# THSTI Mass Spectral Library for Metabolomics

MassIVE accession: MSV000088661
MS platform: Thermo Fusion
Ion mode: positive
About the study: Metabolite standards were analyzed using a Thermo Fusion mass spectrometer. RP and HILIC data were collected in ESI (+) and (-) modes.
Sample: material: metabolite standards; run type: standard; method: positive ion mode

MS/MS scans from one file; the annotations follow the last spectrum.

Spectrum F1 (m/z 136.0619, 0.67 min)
53.993 6
92.024 6 "C4H2N3+"
116.099 6
116.157 6
119.035 31 "C5H3N4+"
136.061 100 "precursor"
Spectrum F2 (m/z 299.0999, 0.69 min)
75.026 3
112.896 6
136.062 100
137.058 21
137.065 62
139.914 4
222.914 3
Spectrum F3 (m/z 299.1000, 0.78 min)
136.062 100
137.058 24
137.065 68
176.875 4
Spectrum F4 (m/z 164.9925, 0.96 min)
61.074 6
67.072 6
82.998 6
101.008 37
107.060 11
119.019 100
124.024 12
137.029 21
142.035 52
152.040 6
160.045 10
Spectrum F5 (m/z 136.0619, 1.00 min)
92.024 5 "C4H2N3+"
94.040 5 "C4H4N3+"
109.051 1 "C4H5N4+"
119.035 21 "C5H3N4+"
136.061 100 "precursor"
Spectrum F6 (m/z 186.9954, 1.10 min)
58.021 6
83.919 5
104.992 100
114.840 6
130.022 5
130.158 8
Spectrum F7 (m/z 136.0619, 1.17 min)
83.935 2
92.024 4 "C4H2N3+"
94.040 4 "C4H4N3+"
98.928 3
116.959 2
119.035 20 "C5H3N4+"
136.062 100 "precursor"
Spectrum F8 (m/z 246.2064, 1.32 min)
84.081 13 "C5H10N+"
85.065 5 "C5H9O+"
99.019 5
106.086 26 "C4H12NO2+"
112.895 9
114.893 5
144.040 4
144.181 4
146.117 82 "C7H16NO2+"
151.091 5
154.015 5
242.752 4
246.206 100 "precursor"
Spectrum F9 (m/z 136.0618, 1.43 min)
53.949 2
92.024 3 "C4H2N3+"
94.040 4 "C4H4N3+"
109.051 2 "C4H5N4+"
115.051 2
119.035 21 "C5H3N4+"
136.061 100 "precursor"
Spectrum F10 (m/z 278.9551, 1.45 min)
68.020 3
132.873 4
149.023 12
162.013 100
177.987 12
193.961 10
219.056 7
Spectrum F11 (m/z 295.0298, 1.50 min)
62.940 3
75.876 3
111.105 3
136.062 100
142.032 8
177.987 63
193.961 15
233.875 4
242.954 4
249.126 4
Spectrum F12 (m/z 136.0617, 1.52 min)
82.040 1 "C3H4N3+"
92.024 4 "C4H2N3+"
94.040 3 "C4H4N3+"
109.050 1 "C4H5N4+"
119.035 22 "C5H3N4+"
136.061 100 "precursor"
Spectrum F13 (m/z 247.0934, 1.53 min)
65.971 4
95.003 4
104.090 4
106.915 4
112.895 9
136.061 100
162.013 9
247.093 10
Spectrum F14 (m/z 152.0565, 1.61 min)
79.114 4
82.040 4 "C3H4N3+"
87.932 3
110.035 25 "C4H4N3O+"
128.045 11
135.030 20 "C5H3N4O+"
152.056 100 "precursor"
Spectrum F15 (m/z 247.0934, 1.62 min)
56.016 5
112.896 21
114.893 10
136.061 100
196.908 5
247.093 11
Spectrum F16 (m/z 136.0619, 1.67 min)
92.024 5 "C4H2N3+"
94.040 5 "C4H4N3+"
109.051 1 "C4H5N4+"
119.035 20 "C5H3N4+"
136.061 100 "precursor"
Spectrum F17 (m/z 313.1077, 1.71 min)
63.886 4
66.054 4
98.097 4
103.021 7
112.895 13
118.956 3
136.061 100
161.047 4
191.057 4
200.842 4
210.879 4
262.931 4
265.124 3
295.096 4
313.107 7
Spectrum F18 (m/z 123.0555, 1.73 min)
80.049 60 "C5H6N+"
82.052 10
96.044 14 "C5H6NO+"
112.086 6
123.055 100 "precursor"

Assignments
F1 (136.0619): The ion is C5H6N5+. Likely class: Imidazopyrimidines. (p = 1.00)
F2 (299.0999): No confident match or formula.
F3 (299.1000): Unassigned.
F4 (164.9925): Not annotated.
F5 (136.0619): The ion is C5H6N5+. Likely class: Imidazopyrimidines. (p = 1.00)
F6 (186.9954): No confident match or formula.
F7 (136.0619): The ion is C5H6N5+.
F8 (246.2064): C13H28NO3+; most likely C13H27NO3 as [M+H]+. No structure assigned.
Chance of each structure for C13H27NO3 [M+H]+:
  0.17 CC1(C)CC(O)CC(C)(C)N1CCOCCO (in silico)
  0.09 CC(C)(O)CON1C(C)(C)CC(O)CC1(C)C
  0.74 none of these
F9 (136.0618): The ion is C5H6N5+. Likely class: Imidazopyrimidines. (p = 1.00)
F10 (278.9551): Not annotated.
F11 (295.0298): No confident match or formula.
F12 (136.0617): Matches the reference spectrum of Adenine. Formula C5H5N5, ion [M+H]+, structure Nc1ncnc2[nH]cnc12. (Organoheterocyclic compounds / Imidazopyrimidines) Possibly an in-source product of F11.
F13 (247.0934): Not annotated.
F14 (152.0565): The ion is C5H6N5O+. Likely class: Imidazopyrimidines.
F15 (247.0934): No annotation.
F16 (136.0619): The ion is C5H6N5+. Likely class: Imidazopyrimidines. (p = 1.00)
F17 (313.1077): No annotation.
F18 (123.0555): C6H7N2O+; most likely C6H6N2O as [M+H]+. No structure assigned. (p = 0.98).
Chance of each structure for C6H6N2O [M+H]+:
  0.30 Nicotinamide, NC(=O)c1cccnc1
  0.30 Isonicotinamide, NC(=O)c1ccncc1
  0.40 none of these
